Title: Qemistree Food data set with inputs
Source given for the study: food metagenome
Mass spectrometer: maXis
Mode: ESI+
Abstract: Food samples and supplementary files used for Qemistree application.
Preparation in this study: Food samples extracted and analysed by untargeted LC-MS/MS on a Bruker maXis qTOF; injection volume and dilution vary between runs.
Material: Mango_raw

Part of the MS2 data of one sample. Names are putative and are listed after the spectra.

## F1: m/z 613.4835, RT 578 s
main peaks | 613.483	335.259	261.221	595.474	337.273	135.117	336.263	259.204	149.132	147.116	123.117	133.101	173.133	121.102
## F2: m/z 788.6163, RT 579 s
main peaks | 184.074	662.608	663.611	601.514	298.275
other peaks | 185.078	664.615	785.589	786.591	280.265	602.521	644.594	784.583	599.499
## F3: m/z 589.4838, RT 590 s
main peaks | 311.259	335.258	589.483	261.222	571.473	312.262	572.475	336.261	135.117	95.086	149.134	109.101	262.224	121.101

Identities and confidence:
F1 (613.4835): Likely formula C39H64O5 ([M+H]+, ion C39H65O5+). Likely class: Glycerolipids.
Peak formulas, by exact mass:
- 121.102 = C9H13+
- 123.117 = C9H15+
- 133.101 = C10H13+
- 135.117 = C10H15+
- 147.116 = C11H15+
- 149.132 = C11H17+
- 173.133 = C13H17+
- 261.221 = C18H29O+
- 335.259 = C21H35O3+
- 337.273 = C21H37O3+
- 595.474 = C39H63O4+ loss of H2O
- 613.483 = C39H65O5+ (precursor)
F2 (788.6163): Lipid: PC 36:1 (C44H86NO8P, [M+H]+). Sum composition; the individual chains are not resolved.
Peak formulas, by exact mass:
- 184.074 = C5H15NO4P+
- 298.275 = C18H36NO2+
- 662.608 = C42H80NO4+ loss of C2H7O4P
F3 (589.4838): Composition C37H65O5+; not identified further. Likely class: Glycerolipids.
Peak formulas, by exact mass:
- 95.086 = C7H11+
- 109.101 = C8H13+
- 121.101 = C9H13+
- 135.117 = C10H15+
- 261.222 = C18H29O+
- 311.259 = C19H35O3+
- 335.258 = C21H35O3+
- 571.473 = C37H63O4+ loss of H2O
- 589.483 = C37H65O5+ (precursor)
